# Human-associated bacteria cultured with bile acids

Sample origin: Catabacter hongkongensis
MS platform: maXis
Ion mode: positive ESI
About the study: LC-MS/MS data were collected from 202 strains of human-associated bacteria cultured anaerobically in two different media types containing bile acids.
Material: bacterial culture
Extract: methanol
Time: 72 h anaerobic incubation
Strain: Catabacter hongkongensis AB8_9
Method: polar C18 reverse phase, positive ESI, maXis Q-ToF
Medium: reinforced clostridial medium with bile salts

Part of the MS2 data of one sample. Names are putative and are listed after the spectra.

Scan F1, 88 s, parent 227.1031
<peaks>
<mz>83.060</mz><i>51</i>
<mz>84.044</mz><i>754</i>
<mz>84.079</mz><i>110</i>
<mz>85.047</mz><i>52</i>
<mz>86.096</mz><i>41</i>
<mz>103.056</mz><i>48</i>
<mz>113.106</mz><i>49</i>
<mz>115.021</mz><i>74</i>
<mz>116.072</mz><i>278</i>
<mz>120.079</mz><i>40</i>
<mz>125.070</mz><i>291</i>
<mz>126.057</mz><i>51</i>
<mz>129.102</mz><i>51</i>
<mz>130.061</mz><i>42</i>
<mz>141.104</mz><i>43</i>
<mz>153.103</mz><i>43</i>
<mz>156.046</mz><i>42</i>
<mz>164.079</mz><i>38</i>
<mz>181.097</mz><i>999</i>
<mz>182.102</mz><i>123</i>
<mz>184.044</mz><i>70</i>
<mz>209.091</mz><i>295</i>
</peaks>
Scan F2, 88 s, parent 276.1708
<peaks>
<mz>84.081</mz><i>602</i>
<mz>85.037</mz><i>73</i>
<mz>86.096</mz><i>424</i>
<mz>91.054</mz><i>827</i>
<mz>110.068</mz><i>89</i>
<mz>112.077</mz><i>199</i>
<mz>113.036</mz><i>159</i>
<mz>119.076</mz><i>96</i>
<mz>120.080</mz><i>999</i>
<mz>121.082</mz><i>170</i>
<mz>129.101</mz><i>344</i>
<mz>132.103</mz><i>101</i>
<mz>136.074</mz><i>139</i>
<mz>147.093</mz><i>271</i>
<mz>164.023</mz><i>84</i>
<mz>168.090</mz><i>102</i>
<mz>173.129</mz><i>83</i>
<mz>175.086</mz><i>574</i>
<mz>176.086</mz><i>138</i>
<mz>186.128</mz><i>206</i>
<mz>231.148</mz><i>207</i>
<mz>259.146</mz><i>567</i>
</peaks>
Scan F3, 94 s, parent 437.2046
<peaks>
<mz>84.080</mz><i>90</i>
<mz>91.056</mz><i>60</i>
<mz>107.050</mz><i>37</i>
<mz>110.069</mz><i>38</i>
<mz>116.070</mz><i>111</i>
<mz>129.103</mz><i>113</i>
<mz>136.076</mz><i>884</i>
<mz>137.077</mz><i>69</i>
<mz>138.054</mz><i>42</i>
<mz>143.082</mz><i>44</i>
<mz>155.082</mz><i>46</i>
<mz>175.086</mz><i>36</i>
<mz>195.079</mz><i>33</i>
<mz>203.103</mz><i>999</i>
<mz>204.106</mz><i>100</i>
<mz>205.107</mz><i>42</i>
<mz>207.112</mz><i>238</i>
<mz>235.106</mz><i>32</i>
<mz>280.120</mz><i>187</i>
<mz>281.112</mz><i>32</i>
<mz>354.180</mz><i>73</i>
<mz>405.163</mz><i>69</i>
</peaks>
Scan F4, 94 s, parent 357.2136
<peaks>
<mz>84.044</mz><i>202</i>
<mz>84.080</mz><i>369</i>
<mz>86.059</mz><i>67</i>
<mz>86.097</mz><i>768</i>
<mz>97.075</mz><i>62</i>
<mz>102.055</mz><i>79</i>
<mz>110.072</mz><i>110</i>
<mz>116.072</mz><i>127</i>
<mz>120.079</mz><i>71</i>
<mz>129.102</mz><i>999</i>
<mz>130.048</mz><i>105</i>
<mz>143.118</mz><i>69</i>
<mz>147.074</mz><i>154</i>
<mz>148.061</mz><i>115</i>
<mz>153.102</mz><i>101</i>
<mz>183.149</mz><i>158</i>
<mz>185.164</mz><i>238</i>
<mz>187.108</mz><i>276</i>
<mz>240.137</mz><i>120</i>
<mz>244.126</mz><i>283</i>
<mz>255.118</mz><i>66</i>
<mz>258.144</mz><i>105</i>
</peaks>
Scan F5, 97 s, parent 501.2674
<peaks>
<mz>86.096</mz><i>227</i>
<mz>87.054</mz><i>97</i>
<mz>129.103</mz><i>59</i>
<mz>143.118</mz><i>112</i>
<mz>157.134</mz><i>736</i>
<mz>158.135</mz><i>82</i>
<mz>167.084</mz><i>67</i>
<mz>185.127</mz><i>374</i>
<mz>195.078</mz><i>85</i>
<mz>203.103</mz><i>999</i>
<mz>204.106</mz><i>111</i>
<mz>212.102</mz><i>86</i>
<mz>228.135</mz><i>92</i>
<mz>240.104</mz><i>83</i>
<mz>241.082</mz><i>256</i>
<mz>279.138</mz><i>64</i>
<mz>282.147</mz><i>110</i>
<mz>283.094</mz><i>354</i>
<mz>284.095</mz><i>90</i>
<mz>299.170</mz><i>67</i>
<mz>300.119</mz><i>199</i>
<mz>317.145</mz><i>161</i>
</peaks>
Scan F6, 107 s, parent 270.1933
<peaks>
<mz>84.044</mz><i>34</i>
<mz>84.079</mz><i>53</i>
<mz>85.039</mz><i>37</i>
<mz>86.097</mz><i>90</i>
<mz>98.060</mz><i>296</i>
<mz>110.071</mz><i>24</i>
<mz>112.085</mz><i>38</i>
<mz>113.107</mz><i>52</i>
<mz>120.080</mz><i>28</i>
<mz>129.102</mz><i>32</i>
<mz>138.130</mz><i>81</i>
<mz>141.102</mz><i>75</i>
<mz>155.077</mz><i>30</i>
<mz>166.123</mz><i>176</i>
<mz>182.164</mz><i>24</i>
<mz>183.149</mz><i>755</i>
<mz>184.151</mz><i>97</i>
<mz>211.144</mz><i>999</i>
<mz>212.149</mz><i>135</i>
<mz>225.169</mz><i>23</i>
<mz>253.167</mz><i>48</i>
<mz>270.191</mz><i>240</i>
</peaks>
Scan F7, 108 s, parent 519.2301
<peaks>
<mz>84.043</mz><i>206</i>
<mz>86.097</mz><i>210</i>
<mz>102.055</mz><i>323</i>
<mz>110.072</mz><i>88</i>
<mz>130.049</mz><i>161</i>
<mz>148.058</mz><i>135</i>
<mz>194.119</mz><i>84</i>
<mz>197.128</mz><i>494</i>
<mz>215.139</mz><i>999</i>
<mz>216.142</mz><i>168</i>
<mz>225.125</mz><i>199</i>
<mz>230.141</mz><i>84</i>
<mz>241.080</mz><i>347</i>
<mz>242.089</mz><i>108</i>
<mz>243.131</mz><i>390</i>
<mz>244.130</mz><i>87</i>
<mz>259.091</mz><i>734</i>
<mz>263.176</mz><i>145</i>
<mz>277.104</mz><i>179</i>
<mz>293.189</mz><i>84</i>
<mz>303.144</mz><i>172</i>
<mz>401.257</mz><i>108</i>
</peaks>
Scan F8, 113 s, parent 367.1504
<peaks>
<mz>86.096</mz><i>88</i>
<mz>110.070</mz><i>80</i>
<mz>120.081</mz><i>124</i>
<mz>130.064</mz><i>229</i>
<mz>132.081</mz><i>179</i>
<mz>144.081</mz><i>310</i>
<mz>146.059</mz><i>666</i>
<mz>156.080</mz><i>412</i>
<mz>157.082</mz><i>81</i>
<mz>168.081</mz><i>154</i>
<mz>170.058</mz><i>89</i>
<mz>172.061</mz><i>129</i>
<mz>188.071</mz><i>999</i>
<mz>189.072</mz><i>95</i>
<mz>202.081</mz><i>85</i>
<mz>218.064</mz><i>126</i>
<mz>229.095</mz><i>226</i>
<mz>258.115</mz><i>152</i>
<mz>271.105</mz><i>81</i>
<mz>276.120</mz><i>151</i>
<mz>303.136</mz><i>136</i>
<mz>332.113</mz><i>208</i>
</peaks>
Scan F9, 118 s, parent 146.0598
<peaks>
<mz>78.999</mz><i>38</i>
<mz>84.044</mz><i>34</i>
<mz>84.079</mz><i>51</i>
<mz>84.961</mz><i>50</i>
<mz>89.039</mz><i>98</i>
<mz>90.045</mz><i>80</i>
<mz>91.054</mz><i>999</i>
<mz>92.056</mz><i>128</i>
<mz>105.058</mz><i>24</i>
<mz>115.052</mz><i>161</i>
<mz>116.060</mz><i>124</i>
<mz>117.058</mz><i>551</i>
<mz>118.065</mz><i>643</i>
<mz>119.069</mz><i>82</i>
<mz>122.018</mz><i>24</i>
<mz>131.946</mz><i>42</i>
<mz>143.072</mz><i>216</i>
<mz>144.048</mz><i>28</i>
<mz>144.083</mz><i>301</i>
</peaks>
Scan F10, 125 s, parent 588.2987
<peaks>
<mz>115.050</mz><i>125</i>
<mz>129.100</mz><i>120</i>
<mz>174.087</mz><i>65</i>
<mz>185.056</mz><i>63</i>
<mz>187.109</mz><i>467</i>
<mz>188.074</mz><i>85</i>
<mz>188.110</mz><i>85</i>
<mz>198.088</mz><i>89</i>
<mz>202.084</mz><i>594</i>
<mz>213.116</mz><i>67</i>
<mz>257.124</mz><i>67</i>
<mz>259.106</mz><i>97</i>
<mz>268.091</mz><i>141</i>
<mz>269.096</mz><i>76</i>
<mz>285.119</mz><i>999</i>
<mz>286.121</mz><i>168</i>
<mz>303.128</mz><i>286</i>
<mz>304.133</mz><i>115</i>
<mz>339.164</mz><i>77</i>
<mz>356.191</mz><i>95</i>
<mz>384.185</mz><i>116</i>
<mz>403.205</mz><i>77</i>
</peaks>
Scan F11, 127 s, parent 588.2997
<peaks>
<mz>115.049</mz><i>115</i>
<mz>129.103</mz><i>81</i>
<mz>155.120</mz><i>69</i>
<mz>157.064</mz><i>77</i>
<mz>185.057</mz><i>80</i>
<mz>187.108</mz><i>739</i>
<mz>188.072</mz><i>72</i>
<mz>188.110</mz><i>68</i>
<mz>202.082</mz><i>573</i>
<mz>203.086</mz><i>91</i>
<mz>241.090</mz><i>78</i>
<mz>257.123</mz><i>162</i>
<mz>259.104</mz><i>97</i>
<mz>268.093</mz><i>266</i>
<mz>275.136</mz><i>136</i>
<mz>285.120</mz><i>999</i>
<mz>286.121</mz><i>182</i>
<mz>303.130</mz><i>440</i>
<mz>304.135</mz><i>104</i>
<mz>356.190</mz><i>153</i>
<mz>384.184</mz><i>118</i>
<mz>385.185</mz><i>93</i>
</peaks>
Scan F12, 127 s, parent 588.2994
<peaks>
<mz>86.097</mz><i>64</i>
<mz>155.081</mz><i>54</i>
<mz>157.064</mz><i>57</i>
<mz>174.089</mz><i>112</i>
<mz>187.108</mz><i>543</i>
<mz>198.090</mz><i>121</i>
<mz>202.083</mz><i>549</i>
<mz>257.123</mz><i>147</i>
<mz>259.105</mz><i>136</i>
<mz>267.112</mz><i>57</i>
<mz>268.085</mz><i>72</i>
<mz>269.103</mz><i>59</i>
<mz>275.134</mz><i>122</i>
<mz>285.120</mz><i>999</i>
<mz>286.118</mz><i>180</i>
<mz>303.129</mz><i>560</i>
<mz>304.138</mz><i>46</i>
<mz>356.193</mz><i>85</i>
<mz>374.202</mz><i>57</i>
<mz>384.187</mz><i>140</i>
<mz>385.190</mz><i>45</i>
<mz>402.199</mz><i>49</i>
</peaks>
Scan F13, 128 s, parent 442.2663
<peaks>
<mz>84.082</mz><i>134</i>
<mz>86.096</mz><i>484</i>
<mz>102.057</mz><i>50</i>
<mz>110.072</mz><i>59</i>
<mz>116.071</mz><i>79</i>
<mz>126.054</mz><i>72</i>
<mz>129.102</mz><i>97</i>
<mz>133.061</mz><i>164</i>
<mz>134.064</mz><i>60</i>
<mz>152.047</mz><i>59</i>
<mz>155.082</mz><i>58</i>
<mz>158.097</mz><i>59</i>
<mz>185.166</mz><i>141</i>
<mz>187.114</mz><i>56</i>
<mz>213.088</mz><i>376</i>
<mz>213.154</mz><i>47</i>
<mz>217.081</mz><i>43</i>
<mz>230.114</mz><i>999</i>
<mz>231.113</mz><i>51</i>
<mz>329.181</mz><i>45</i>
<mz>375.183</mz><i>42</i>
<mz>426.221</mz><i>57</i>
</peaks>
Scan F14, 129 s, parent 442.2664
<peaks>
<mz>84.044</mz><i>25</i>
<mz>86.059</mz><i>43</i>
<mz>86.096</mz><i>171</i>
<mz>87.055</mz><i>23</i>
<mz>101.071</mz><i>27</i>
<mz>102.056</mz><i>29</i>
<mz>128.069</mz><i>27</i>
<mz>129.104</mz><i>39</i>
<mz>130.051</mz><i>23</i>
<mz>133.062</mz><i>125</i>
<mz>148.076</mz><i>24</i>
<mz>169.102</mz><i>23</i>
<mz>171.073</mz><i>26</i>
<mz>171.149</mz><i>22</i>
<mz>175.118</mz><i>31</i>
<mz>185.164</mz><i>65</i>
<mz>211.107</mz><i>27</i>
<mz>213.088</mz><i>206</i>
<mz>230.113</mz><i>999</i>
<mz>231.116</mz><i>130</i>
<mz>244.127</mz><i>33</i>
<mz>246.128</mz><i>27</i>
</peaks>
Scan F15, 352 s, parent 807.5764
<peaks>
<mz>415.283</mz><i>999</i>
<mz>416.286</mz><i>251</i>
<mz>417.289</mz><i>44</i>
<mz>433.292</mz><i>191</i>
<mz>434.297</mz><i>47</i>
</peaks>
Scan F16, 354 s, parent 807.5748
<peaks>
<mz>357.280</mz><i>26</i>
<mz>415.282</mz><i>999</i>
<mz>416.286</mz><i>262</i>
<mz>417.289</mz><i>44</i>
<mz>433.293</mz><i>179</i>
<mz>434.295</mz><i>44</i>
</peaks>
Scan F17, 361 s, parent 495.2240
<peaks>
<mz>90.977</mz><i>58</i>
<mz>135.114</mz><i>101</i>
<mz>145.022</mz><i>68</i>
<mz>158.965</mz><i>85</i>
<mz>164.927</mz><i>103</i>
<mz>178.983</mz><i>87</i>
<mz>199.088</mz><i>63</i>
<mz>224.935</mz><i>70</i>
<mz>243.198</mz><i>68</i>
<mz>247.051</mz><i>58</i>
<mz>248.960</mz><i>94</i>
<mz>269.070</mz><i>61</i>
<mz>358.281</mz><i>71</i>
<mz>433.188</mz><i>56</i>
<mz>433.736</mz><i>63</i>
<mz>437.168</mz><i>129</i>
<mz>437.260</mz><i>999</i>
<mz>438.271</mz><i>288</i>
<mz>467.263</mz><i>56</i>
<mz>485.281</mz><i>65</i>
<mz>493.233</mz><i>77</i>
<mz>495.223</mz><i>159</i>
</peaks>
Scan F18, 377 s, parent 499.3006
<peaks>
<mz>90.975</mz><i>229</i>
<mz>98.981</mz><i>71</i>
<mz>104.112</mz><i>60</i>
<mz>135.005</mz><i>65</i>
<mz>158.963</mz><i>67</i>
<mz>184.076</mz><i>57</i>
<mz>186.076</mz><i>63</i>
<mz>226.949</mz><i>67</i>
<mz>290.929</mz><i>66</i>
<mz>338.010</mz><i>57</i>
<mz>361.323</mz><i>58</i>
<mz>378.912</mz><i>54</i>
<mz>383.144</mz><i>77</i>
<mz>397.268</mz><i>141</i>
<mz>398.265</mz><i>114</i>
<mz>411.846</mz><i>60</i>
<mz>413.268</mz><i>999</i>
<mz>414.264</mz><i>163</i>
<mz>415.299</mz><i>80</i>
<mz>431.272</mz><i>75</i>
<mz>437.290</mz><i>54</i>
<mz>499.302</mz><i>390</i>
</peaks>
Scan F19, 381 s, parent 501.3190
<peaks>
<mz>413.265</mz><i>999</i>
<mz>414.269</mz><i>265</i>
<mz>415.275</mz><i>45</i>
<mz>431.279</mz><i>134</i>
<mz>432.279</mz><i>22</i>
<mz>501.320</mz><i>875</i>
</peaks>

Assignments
F1 (227.1031): Ion C10H15N2O4+, likely [M+H]+ of C10H14N2O4; structure open. Class: Carboxylic acids and derivatives.
Chance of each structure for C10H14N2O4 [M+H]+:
  Cyclo(Pro-Glu), O=C(O)CCC1NC(=O)C2CCCN2C1=O (29%)
  PyroGlu-Pro, O=C1CCC(C(=O)N2CCCC2C(=O)O)N1 (5%)
  not listed (66%)
Assigned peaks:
  209.091 C10H13N2O3+ loss of H2O
  181.097 C9H13N2O2+ loss of CH2O2
  153.103 C8H13N2O+ loss of C2H2O3
  129.102 C6H13N2O+ loss of C4H2O3
  125.070 C6H9N2O+
  86.096 C5H12N+
  84.044 C4H6NO+
  83.060 C4H7N2+
F2 (276.1708): Ion formula C15H22N3O2+; adduct and structure open. Class: Carboxylic acids and derivatives.
Chance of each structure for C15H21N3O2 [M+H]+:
  3-(4-aminobutyl)-6-benzylpiperazine-2,5-dione, NCCCCC1NC(=O)C(Cc2ccccc2)NC1=O (41%)
  not listed (59%)
Assigned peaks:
  231.148 C14H19N2O+ loss of CH3NO
  186.128 C13H16N+ loss of C2H6N2O2
  175.086 C10H11N2O+
  173.129 C8H17N2O2+
  168.090 C8H12N2O2+•
  147.093 C9H11N2+
  132.103 C6H14NO2+
  120.080 C8H10N+
  112.077 C6H10NO+
  91.054 C7H7+
  86.096 C5H12N+
  84.081 C5H10N+
F3 (437.2046): Ion C20H29N4O7+, likely [M+H]+ of C20H28N4O7; structure open. Class: Polypeptides.
Assigned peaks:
  280.120 C17H16N2O2+•
  207.112 C11H15N2O2+
  203.103 C8H15N2O4+
  155.082 C7H11N2O2+
  143.082 C6H11N2O2+
  136.076 C8H10NO+
  129.103 C6H13N2O+
  116.070 C5H10NO2+
  84.080 C5H10N+
F4 (357.2136): Ion C16H29N4O5+, likely [M+H]+ of C16H28N4O5; structure open.
Chance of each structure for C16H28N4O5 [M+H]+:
  Leu-Pro-Gln, CC(C)CC(N)C(=O)N1CCCC1C(=O)NC(CCC(N)=O)C(=O)O (18%)
  Ile-Pro-Gln, CCC(C)C(N)C(=O)N1CCCC1C(=O)NC(CCC(N)=O)C(=O)O (15%)
  not listed (67%)
Assigned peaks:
  258.144 C11H20N3O4+ loss of C5H9NO
  187.108 C8H15N2O3+
  185.164 C10H21N2O+
  183.149 C10H19N2O+
  153.102 C8H13N2O+
  148.061 C5H10NO4+
  143.118 C7H15N2O+
  129.102 C6H13N2O+
  110.072 C5H8N3+
  102.055 C4H8NO2+
  86.097 C5H12N+
  84.080 C5H10N+
  84.044 C4H6NO+
F5 (501.2674): Ion C21H37N6O8+, likely [M+H]+ of C21H36N6O8; structure open. Class: Polypeptides.
Chance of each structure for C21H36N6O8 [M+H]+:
  CC(C)CC(NC(=O)C(C)N)C(=O)NC(CC(N)=O)C(=O)N1CCCC1C(=O)NC(CO)C(=O)O (in silico) (7%)
  CCC(C)C(NC(=O)C(C)N)C(=O)NC(CC(N)=O)C(=O)N1CCCC1C(=O)NC(CO)C(=O)O (in silico) (4%)
  not listed (89%)
Assigned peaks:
  317.145 C12H21N4O6+
  300.119 C12H18N3O6+
  283.094 C12H15N2O6+
  282.147 C15H22O5+•
  228.135 C10H18N3O3+
  212.102 C9H14N3O3+
  157.134 C8H17N2O+
  143.118 C7H15N2O+
  129.103 C6H13N2O+
  86.096 C5H12N+
F6 (270.1933): Ion C12H24N5O2+, likely [M+H]+ of C12H23N5O2; structure open. Class: Carboxylic acids and derivatives.
Chance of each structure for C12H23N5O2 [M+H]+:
  cyclo(L-Leu-Arg), CC(C)CC1NC(=O)C(CCCNC(=N)N)NC1=O (44%)
  CCC(C)C1NC(=O)C(CCCNC(=N)N)NC1=O (in silico) (7%)
  not listed (49%)
Assigned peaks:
  270.191 precursor
  253.167 C12H21N4O2+ loss of NH3
  211.144 C11H19N2O2+ loss of CH5N3
  183.149 C10H19N2O+ loss of C2H5N3O
  166.123 C10H16NO+
  141.102 C7H13N2O+
  113.107 C6H13N2+
  98.060 C5H8NO+
  86.097 C5H12N+
F7 (519.2301): Ion C21H35N4O11+, likely [M+H]+ of C21H34N4O11; structure open. Class: Polypeptides.
Chance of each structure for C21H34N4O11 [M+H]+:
  CC(C)CC(NC(=O)C(N)CCC(=O)O)C(=O)NC(CCC(=O)O)C(=O)NC(CCC(=O)O)C(=O)O (in silico) (15%)
  not listed (85%)
Assigned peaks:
  303.144 C14H23O7+
  277.104 C10H17N2O7+
  263.176 C15H23N2O2+
  259.091 C10H15N2O6+
  244.130 C10H18N3O4+
  243.131 C6H19N4O6+
  242.089 C10H14N2O5+•
  225.125 C14H15N3+•
  215.139 C10H19N2O3+
  197.128 C10H17N2O2+
  130.049 C5H8NO3+
  110.072 C5H8N3+
  102.055 C4H8NO2+
  86.097 C5H12N+
  84.043 C4H6NO+
F8 (367.1504): [M+H]+ of C17H22N2O7. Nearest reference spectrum 1-beta-D-Glucopyranosyl-L-tryptophan, C1(n2cc(CC(N)C(=O)O)c3ccccc32)OC(CO)C(O)C(O)C1O; the fit is partial, so an isomer is as likely. Class: Nucleosides, nucleotides, and analogues > Nucleoside and nucleotide analogues.
Assigned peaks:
  332.113 C17H18NO6+ loss of H2O + NH3
  229.095 C10H15NO5+•
  188.071 C11H10NO2+
  172.061 C7H10NO4+
  168.081 C12H10N+
  156.080 C11H10N+
  146.059 C9H8NO+
  144.081 C10H10N+
  132.081 C9H10N+
F9 (146.0598): Ion formula C9H8NO+; adduct and structure open. Class: Indoles and derivatives.
Assigned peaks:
  118.065 C8H8N+ loss of CO
  117.058 C8H7N+•
  91.054 C7H7+ loss of C2HNO
  89.039 C7H5+ loss of C2H3NO
F10 (588.2987): Ion C24H42N7O10+, likely [M+H]+ of C24H41N7O10; structure open. Class: Carboxylic acids and derivatives.
Assigned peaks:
  202.084 C8H8N7+
  198.088 C8H12N3O3+
  187.109 C8H15N2O3+
  185.056 C7H9N2O4+
  174.087 C6H12N3O3+
  115.050 C4H7N2O2+
F11 (588.2997): Ion C24H42N7O10+, likely [M+H]+ of C24H41N7O10; structure open. Class: Carboxylic acids and derivatives.
Assigned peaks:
  285.120 C11H17N4O5+
  259.104 C9H15N4O5+
  202.082 C7H12N3O4+
  188.072 C11H10NO2+
  187.108 C8H15N2O3+
  185.057 C8H5N6+
F12 (588.2994): Ion C24H42N7O10+, likely [M+H]+ of C24H41N7O10; structure open. Class: Carboxylic acids and derivatives.
Assigned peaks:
  402.199 C16H28N5O7+
  304.138 C13H22NO7+
  286.118 C15H16N3O3+
  285.120 C11H17N4O5+
  268.085 C18H10N3+
  198.090 C13H12NO+
  187.108 C8H15N2O3+
  157.064 C11H9O+
  86.097 C5H12N+
F13 (442.2663): Ion C20H36N5O6+, likely [M+H]+ of C20H35N5O6; structure open.
Chance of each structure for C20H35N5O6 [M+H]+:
  CC(C)CC(N)C(=O)NC(C(=O)N1CCCC1C(=O)NC(CC(N)=O)C(=O)O)C(C)C (in silico) (9%)
  CCC(C)C(N)C(=O)NC(C(=O)N1CCCC1C(=O)NC(CC(N)=O)C(=O)O)C(C)C (in silico) (6%)
  not listed (85%)
Assigned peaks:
  329.181 C14H25N4O5+
  231.113 C13H15N2O2+
  230.114 C9H16N3O4+
  217.081 C8H13N2O5+
  213.088 C9H13N2O4+
  185.166 C10H21N2O+
  158.097 C11H12N+
  155.082 C7H11N2O2+
  133.061 C4H9N2O3+
  129.102 C6H13N2O+
  116.071 C5H10NO2+
  110.072 C5H8N3+
  86.096 C5H12N+
  84.082 C5H10N+
F14 (442.2664): Ion C20H36N5O6+, likely [M+H]+ of C20H35N5O6; structure open.
Chance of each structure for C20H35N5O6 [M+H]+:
  CC(C)CC(N)C(=O)NC(C(=O)N1CCCC1C(=O)NC(CC(N)=O)C(=O)O)C(C)C (in silico) (9%)
  CCC(C)C(N)C(=O)NC(C(=O)N1CCCC1C(=O)NC(CC(N)=O)C(=O)O)C(C)C (in silico) (6%)
  not listed (85%)
Assigned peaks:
  230.113 C9H16N3O4+
  213.088 C9H13N2O4+
  185.164 C10H21N2O+
  133.062 C4H9N2O3+
  86.096 C5H12N+
  86.059 C4H8NO+
F15 (807.5764): Ion formula C48H80NaO8+; adduct and structure open. Class: Steroids and steroid derivatives.
Assigned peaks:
  433.292 C24H42NaO5+
F16 (807.5748): Ion formula C48H80NaO8+; adduct and structure open. Class: Steroids and steroid derivatives.
F17 (495.2240): No confident match or formula.
F18 (499.3006): No annotation.
F19 (501.3190): Ion C28H46NaO6+, likely [M+Na]+ of C28H46O6; structure open. Class: Steroids and steroid derivatives.
Chance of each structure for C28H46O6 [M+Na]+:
  CCCC(=O)OC1CCC2(C)C(C1)CC(O)C1C2CC(O)C2(C)C(C(C)CCC(=O)O)CCC12 (in silico) (7%)
  CC(CCC(=O)OCC=CCO)C1CCC2C3C(O)CC4CC(O)CCC4(C)C3CC(O)C12C (6%)
  not listed (87%)
Assigned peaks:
  501.320 precursor
  413.265 C24H38NaO4+ loss of C4H8O2
